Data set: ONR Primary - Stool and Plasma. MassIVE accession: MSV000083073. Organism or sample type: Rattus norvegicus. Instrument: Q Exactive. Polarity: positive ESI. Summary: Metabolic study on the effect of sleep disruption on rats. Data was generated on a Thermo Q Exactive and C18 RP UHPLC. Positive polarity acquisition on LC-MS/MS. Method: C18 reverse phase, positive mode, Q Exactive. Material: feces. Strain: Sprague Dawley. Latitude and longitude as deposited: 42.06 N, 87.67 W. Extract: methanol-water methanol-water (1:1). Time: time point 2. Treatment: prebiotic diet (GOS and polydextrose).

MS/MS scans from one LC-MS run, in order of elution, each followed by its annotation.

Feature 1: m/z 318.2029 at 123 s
244.2365:6
203.0806:8
187.1078:22 "C8H15N2O3+"
159.1127:100 "C7H15N2O2+"
114.0918:8 "C6H12NO+"
108.0996:5
87.0557:9 "C3H7N2O+"
86.0969:8 "C5H12N+"
72.0816:14 "C4H10N+"
60.0452:9 "C2H6NO+"
Interpretation: Ion C14H28N3O5+, likely [M+H]+ of C14H27N3O5; structure open. Likely class: Carboxylic acids and derivatives.
Structure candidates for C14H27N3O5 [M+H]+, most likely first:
  15% Ser-Val-Leu, CC(C)CC(NC(=O)C(NC(=O)C(N)CO)C(C)C)C(=O)O
  12% Ser-Val-Ile, CCC(C)C(NC(=O)C(NC(=O)C(N)CO)C(C)C)C(=O)O
  73% other

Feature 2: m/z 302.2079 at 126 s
186.0923:6
171.1128:23 "C8H15N2O2+"
149.0593:6 "C9H9O2+"
143.1180:100 "C7H15N2O+"
86.0970:9 "C5H12N+"
72.0814:56 "C4H10N+"
70.0651:6 "C4H8N+"
64.0588:5
Interpretation: Ion C14H28N3O4+, likely [M+H]+ of C14H27N3O4; structure open.
Structure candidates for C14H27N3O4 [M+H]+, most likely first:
  17% Ala-Val-Ile, CCC(C)C(NC(=O)C(NC(=O)C(C)N)C(C)C)C(=O)O
  12% Ala-Val-Leu, CC(C)CC(NC(=O)C(NC(=O)C(C)N)C(C)C)C(=O)O
  71% other

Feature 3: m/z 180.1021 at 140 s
180.1021:100 "precursor"
161.0961:7
150.0913:8 "C9H12NO+"
140.0682:8
135.0805:12 "C9H11O+"
133.1017:8
121.0647:7 "C8H9O+"
120.0810:10 "C8H10N+"
119.0859:20 "C9H11+"
105.0704:11 "C8H9+"
101.0602:54 "C5H9O2+"
95.0502:6 "C6H7O+"
94.0655:14 "C6H8N+"
91.0548:12 "C7H7+"
83.0498:16 "C5H7O+"
80.0501:98 "C5H6N+"
56.9656:7
55.0550:27 "C4H7+"
Interpretation: The ion is C10H14NO2+.
Structure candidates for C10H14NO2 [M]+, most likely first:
  23% carboxybutylpyridinium, O=C(O)CCCC[n+]1ccccc1
  77% other

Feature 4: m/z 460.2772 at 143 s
326.8829:6
314.2080:11 "C15H28N3O4+"
263.7479:7
260.1606:40 "C11H22N3O4+"
201.1236:52 "C9H17N2O3+"
173.1284:63 "C8H17N2O2+"
147.0764:87 "C5H11N2O3+"
130.0500:24 "C5H8NO3+"
86.0971:100 "C5H12N+"
84.0812:10 "C5H10N+"
84.0452:6 "C4H6NO+"
72.0815:8 "C4H10N+"
53.0528:5
Interpretation: Ion C20H38N5O7+, likely [M+H]+ of C20H37N5O7; structure open.

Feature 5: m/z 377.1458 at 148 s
377.1461:100 "precursor"
359.1348:4 "C17H19N4O5+"
244.0918:5
243.0875:92
216.0765:7 "C11H10N3O2+"
172.0870:6 "C10H10N3+"
99.0445:7 "C5H7O2+"
86.0968:4
81.0339:4 "C5H5O+"
75.0447:4 "C3H7O2+"
71.0498:5 "C4H7O+"
70.0658:3
69.0342:12 "C4H5O+"
57.0343:8 "C3H5O+"
Interpretation: [M+H]+, C17H20N4O6, Cc1cc2nc3c(O)nc(=O)nc-3n(CC(O)C(O)C(O)CO)c2cc1C, Riboflavin [level 2]

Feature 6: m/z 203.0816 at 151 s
203.0816:87 "precursor"
158.0795:5
157.0761:100 "C10H9N2+"
138.0552:3
130.0649:12 "C9H8N+"
Interpretation: The ion is C11H11N2O2+.

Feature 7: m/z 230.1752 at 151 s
230.1751:81 "precursor"
213.1667:6
212.1644:100 "C12H22NO2+"
194.1535:5 "C12H20NO+"
155.1174:3
140.1068:3
130.1227:34 "C7H16NO+"
112.0757:4
101.0600:36 "C5H9O2+"
100.0761:55 "C5H10NO+"
95.0861:9 "C7H11+"
84.0815:3
83.0497:12 "C5H7O+"
72.0814:5 "C4H10N+"
70.0659:15 "C4H8N+"
60.0815:4
55.0550:21 "C4H7+"
Interpretation: The ion is C12H24NO3+.

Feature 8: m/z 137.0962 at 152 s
137.0962:100 "precursor"
128.9508:11
119.0856:5 "C9H11+"
114.9715:3
109.1017:22 "C8H13+"
109.0650:5 "C7H9O+"
107.0860:5 "C8H11+"
96.0449:8
95.0859:11 "C7H11+"
95.0496:42 "C6H7O+"
93.0704:7 "C7H9+"
91.0549:10 "C7H7+"
88.9690:2
81.0705:17 "C6H9+"
79.0549:6 "C6H7+"
67.0550:27 "C5H7+"
56.9656:3
55.9352:8
Interpretation: The ion is C9H13O+.

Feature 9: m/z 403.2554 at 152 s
403.2552:3 "precursor"
290.1707:14 "C12H24N3O5+"
254.1500:6 "C12H20N3O3+"
215.1390:31 "C10H19N2O3+"
197.1286:6 "C10H17N2O2+"
189.1234:23 "C8H17N2O3+"
187.1442:39 "C9H19N2O2+"
171.1130:3
169.1335:3
159.0764:19 "C6H11N2O3+"
152.1071:4 "C9H14NO+"
143.1178:11 "C7H15N2O+"
142.1227:23 "C8H16NO+"
132.1019:16 "C6H14NO2+"
131.0816:6 "C5H11N2O2+"
86.0970:100 "C5H12N+"
74.0607:12 "C3H8NO+"
Interpretation: Ion C18H35N4O6+, likely [M+H]+ of C18H34N4O6; structure open. Likely class: Polypeptides.

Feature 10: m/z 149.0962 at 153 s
149.0961:100 "precursor"
131.0854:16 "C10H11+"
131.0496:13
125.9612:18
122.0194:17
121.1014:17 "C9H13+"
121.0649:22 "C8H9O+"
121.0286:10
107.9509:12
107.0858:23 "C8H11+"
107.0493:10 "C7H7O+"
105.0701:12 "C8H9+"
103.0548:11 "C8H7+"
93.0704:40 "C7H9+"
91.0549:9 "C7H7+"
81.0704:8 "C6H9+"
79.0547:17 "C6H7+"
55.0186:10 "C3H3O+"
Interpretation: The ion is C10H13O+.

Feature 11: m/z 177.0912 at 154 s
177.0910:100 "precursor"
159.0804:36 "C11H11O+"
150.0994:6
149.0962:56 "C10H13O+"
135.0804:9 "C9H11O+"
133.0651:7 "C9H9O+"
132.0810:10
131.0856:42 "C10H11+"
121.1014:7 "C9H13+"
119.0491:6 "C8H7O+"
117.0701:32 "C9H9+"
107.0858:10 "C8H11+"
105.0703:8 "C8H9+"
95.0496:12 "C6H7O+"
93.0704:16 "C7H9+"
91.0548:13 "C7H7+"
83.0497:7 "C5H7O+"
79.0548:8 "C6H7+"
Interpretation: The ion is C11H13O2+.

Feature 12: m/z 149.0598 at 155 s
149.0598:100 "precursor"
131.0858:12
131.0493:11 "C9H7O+"
130.9666:12
125.9613:13
122.0196:13
121.1016:9
121.0652:18 "C8H9O+"
121.0284:7 "C7H5O2+"
107.9506:6
107.0859:11
107.0495:5 "C7H7O+"
103.0545:7 "C8H7+"
93.0701:24 "C7H9+"
91.0545:6 "C7H7+"
81.0704:7
79.0549:12 "C6H7+"
68.9977:5 "C3HO2+"
Interpretation: The ion is C9H9O2+.

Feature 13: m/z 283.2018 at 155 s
283.2003:48 "precursor"
238.1996:4
237.2176:5
237.1959:51 "C14H25N2O+"
219.1856:28 "C14H23N2+"
202.1590:9 "C14H20N+"
173.0960:13 "C12H13O+"
156.1385:8 "C9H18NO+"
154.1225:9 "C9H16NO+"
149.0596:5 "C9H9O2+"
147.0800:5 "C10H11O+"
137.0592:5 "C8H9O2+"
136.0757:9 "C8H10NO+"
130.0864:24 "C6H12NO2+"
123.0445:4 "C7H7O2+"
98.0604:8 "C5H8NO+"
84.0813:100 "C5H10N+"
82.0658:85 "C5H8N+"
Interpretation: The ion is C15H27N2O3+. Likely class: Carboxylic acids and derivatives.

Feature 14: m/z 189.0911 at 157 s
189.0911:100 "precursor"
171.0806:43 "C12H11O+"
161.0961:43 "C11H13O+"
159.0806:54 "C11H11O+"
153.0699:11 "C12H9+"
147.0811:8 "C10H11O+"
145.0646:9 "C10H9O+"
143.0854:26 "C11H11+"
133.1012:12 "C10H13+"
133.0648:7 "C9H9O+"
131.0856:19 "C10H11+"
128.0711:7
128.0625:7 "C10H8+•"
117.0704:9 "C9H9+"
107.0495:11 "C7H7O+"
105.0701:11 "C8H9+"
91.0548:14 "C7H7+"
67.0550:7 "C5H7+"
Interpretation: The ion is C12H13O2+.

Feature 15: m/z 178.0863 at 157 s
178.0852:12 "precursor"
159.0803:6
149.0964:8
133.1014:5
133.0843:4
132.0809:100 "C9H10N+"
131.0856:8
119.0859:5 "C9H11+"
119.0495:19 "C8H7O+"
117.0698:4 "C9H9+"
105.0705:4 "C8H9+"
95.0498:3
93.0703:4
91.0548:8 "C7H7+"
79.0549:4
58.0660:5 "C3H8N+"
Interpretation: Ion C10H12NO2+, likely [M+H]+ of C10H11NO2; structure open.
Structure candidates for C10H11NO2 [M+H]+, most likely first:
  11% 1,2,3,4-Tetrahydroisoquinoline-3-carboxylic acid, O=C(O)C1Cc2ccccc2CN1
  3% O=C(O)C1NCCc2ccccc21
  86% other

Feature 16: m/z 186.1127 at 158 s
186.1127:33 "precursor"
168.1021:4
140.1069:9 "C8H14NO+"
127.0947:4
126.0916:100 "C7H12NO+"
86.0969:10 "C5H12N+"
83.0861:13 "C6H11+"
55.0551:4 "C4H7+"
Interpretation: Ion C9H16NO3+, likely [M+H]+ of C9H15NO3; structure open.

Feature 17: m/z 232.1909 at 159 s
232.1906:100 "precursor"
215.1831:2
214.1801:38 "C12H24NO2+"
196.1696:19 "C12H22NO+"
168.1747:1
132.1384:2 "C7H18NO+"
130.0863:10 "C6H12NO2+"
114.1281:16 "C7H16N+"
112.0760:38 "C6H10NO+"
101.0601:19 "C5H9O2+"
100.0762:9 "C5H10NO+"
97.1015:3 "C7H13+"
84.0813:17 "C5H10N+"
83.0499:3 "C5H7O+"
72.0813:3 "C4H10N+"
55.0550:11 "C4H7+"
Interpretation: Ion C12H26NO3+, likely [M+H]+ of C12H25NO3; structure open.

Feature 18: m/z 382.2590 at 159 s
382.2588:100 "precursor"
365.2516:2
364.2481:16 "C21H34NO4+"
346.2376:8 "C21H32NO3+"
328.2274:6 "C21H30NO2+"
310.2172:3 "C21H28NO+"
260.1852:2 "C13H26NO4+"
244.1906:8 "C13H26NO3+"
230.1752:7 "C12H24NO3+"
226.1803:3 "C13H24NO2+"
212.1644:2 "C12H22NO2+"
208.1692:2 "C13H22NO+"
121.0649:3 "C8H9O+"
105.0701:4 "C8H9+"
94.0656:6 "C6H8N+"
91.0548:7 "C7H7+"
79.0548:2 "C6H7+"
74.0607:2 "C3H8NO+"
Interpretation: Ion C21H36NO5+, likely [M+H]+ of C21H35NO5; structure open.

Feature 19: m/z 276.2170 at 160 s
276.2168:100 "precursor"
259.2096:3
258.2063:57 "C14H28NO3+"
240.1956:9 "C14H26NO2+"
174.1124:16 "C8H16NO3+"
158.1541:7 "C9H20NO+"
156.1016:2
141.1273:12 "C9H17O+"
140.1438:3 "C9H18N+"
138.0911:5 "C8H12NO+"
123.1171:6 "C9H15+"
118.0863:8 "C5H12NO2+"
101.0602:14 "C5H9O2+"
100.0761:10 "C5H10NO+"
81.0705:16 "C6H9+"
71.0498:4 "C4H7O+"
67.0549:4 "C5H7+"
55.0550:5 "C4H7+"
Interpretation: Ion C14H30NO4+, likely [M+H]+ of C14H29NO4; structure open.

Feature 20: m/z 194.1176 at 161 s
194.1175:100 "precursor"
175.1114:2
149.0965:4 "C10H13O+"
148.0838:5
147.1169:3
147.0800:8 "C10H11O+"
137.0588:2
135.0442:50 "C8H7O2+"
133.1016:5 "C10H13+"
133.0648:3 "C9H9O+"
123.0914:4
119.0858:3 "C9H11+"
107.0493:3 "C7H7O+"
105.0703:4 "C8H9+"
95.0856:2 "C7H11+"
95.0497:4 "C6H7O+"
58.0660:14
55.0187:2 "C3H3O+"
Interpretation: The ion is C11H16NO2+.

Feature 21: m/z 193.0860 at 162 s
193.0859:100 "precursor"
175.1121:12
165.0919:14 "C10H13O2+"
151.0751:12 "C9H11O2+"
147.1169:25
147.0807:63 "C10H11O+"
137.0960:10 "C9H13O+"
137.0599:11 "C8H9O2+"
135.0442:53 "C8H7O2+"
133.1013:30
133.0651:44 "C9H9O+"
129.0701:9 "C10H9+"
123.0919:24
119.0858:29 "C9H11+"
105.0703:39 "C8H9+"
91.0547:15 "C7H7+"
85.0289:11 "C4H5O2+"
58.0659:14
Interpretation: The ion is C11H13O3+.

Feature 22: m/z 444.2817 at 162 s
313.1866:14 "C14H25N4O4+"
268.1653:9 "C13H22N3O3+"
231.1703:14 "C11H23N2O3+"
215.1218:5
214.1186:83 "C9H16N3O3+"
197.0921:19 "C9H13N2O3+"
186.1236:21 "C8H16N3O2+"
169.0972:17 "C8H13N2O2+"
141.1024:3
132.1021:3
127.0869:4
86.0970:4 "C5H12N+"
72.0815:100 "C4H10N+"
55.0551:4
Interpretation: Ion C20H38N5O6+, likely [M+H]+ of C20H37N5O6; structure open.

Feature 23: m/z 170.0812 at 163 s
170.0806:20 "precursor"
152.0706:15 "C8H10NO2+"
128.0706:100 "C6H10NO2+"
124.0762:12 "C7H10NO+"
123.0806:12
111.0442:69 "C6H7O2+"
110.0603:38 "C6H8NO+"
109.0651:7 "C7H9O+"
98.0604:12 "C5H8NO+"
89.0715:9
86.0972:10 "C5H12N+"
86.0606:9 "C4H8NO+"
85.0288:8 "C4H5O2+"
84.0452:13 "C4H6NO+"
83.0497:22 "C5H7O+"
82.0657:11 "C5H8N+"
67.0550:7 "C5H7+"
56.9657:10
Interpretation: The ion is C8H12NO3+.

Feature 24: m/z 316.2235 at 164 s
280.2271:6
253.1947:6
203.1393:14 "C9H19N2O3+"
186.8685:7
185.1290:23 "C9H17N2O2+"
164.8663:5
161.1142:6
159.1165:7 "C12H15+"
157.1336:47 "C8H17N2O+"
132.1023:11 "C6H14NO2+"
109.1281:6
108.9693:6
105.0700:7 "C8H9+"
95.0856:5 "C7H11+"
87.1002:6
86.0970:100 "C5H12N+"
84.0815:8 "C5H10N+"
70.0658:6 "C4H8N+"
Interpretation: Ion C15H30N3O4+, likely [M+H]+ of C15H29N3O4; structure open.
Structure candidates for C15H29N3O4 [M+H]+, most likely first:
  13% Leu-Ala-Leu, CC(C)CC(N)C(=O)NC(C)C(=O)NC(CC(C)C)C(=O)O
  87% other

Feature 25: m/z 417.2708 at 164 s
400.2201:6
268.1660:6 "C13H22N3O3+"
245.1853:11
231.1700:13 "C11H23N2O3+"
223.1140:7
187.1441:7 "C9H19N2O2+"
187.1089:8 "C8H15N2O3+"
173.9937:6
173.0918:8 "C7H13N2O3+"
159.1133:17 "C7H15N2O2+"
155.0817:7 "C7H11N2O2+"
147.1136:6 "C6H15N2O2+"
145.0983:8 "C6H13N2O2+"
129.8329:7
96.1030:6
86.0970:100 "C5H12N+"
72.0814:37 "C4H10N+"
70.0661:11 "C4H8N+"
Interpretation: Ion C19H37N4O6+, likely [M+H]+ of C19H36N4O6; structure open. Likely class: Polypeptides.
Structure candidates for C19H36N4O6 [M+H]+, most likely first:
  7% CCC(C)C(NC(=O)C(CC(C)C)NC(=O)C(NC(=O)C(C)N)C(C)O)C(=O)O (in silico)
  4% CCC(C)C(NC(=O)C(NC(=O)C(C)N)C(C)O)C(=O)NC(CC(C)C)C(=O)O (in silico)
  3% CCC(C)C(NC(=O)C(NC(=O)C(NC(=O)C(C)N)C(C)O)C(C)CC)C(=O)O (in silico)
  86% other

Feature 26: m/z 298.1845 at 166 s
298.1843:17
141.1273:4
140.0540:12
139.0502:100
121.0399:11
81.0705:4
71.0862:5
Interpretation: No annotation.

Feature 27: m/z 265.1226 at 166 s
265.1225:100 "precursor"
250.0998:1
247.1127:2 "C18H15O+"
237.1277:3 "C17H17O+"
237.0912:2 "C16H13O2+"
236.0838:3 "C16H12O2+•"
223.1121:1 "C16H15O+"
209.0963:1 "C15H13O+"
172.0841:1
171.0804:12 "C12H11O+"
145.0648:13 "C10H9O+"
143.0855:1 "C11H11+"
133.0649:17 "C9H9O+"
131.0492:13 "C9H7O+"
121.0649:1 "C8H9O+"
107.0495:6 "C7H7O+"
105.0705:1 "C8H9+"
84.0813:1
Interpretation: The ion is C18H17O2+.

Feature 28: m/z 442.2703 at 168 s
442.2705:56 "precursor"
425.2440:8 "C25H33N2O4+"
294.2180:5 "C16H28N3O2+"
277.1909:6 "C16H25N2O2+"
276.2077:6 "C16H26N3O+"
220.1332:10 "C13H18NO2+"
207.1206:6
206.1177:100 "C12H16NO2+"
205.1338:17 "C12H17N2O+"
149.0598:6 "C9H9O2+"
112.1126:3
107.0494:14 "C7H7O+"
72.0815:45 "C4H10N+"
Interpretation: Ion C25H36N3O4+, likely [M+H]+ of C25H35N3O4; structure open. Likely class: Phenols.
Structure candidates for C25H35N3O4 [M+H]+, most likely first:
  17% NCCCCN(CCCNC(=O)CCc1ccc(O)cc1)C(=O)CCc1ccc(O)cc1 (in silico)
  3% O=C(CCc1ccc(O)cc1)NCCCCNCCCNC(=O)CCc1ccc(O)cc1 (in silico)
  80% other

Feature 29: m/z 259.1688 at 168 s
259.1698:71 "precursor"
218.0485:11
213.1640:100 "C16H21+"
199.0754:26
185.1332:11 "C14H17+"
179.0941:16
157.1010:28 "C12H13+"
147.1162:9 "C11H15+"
147.0798:10 "C10H11O+"
145.1010:12 "C11H13+"
141.1028:13
133.1016:12 "C10H13+"
131.0855:10 "C10H11+"
121.1009:10 "C9H13+"
120.0806:9
119.0857:14 "C9H11+"
85.0402:99
81.0707:20 "C6H9+"
Interpretation: The ion is C17H23O2+.
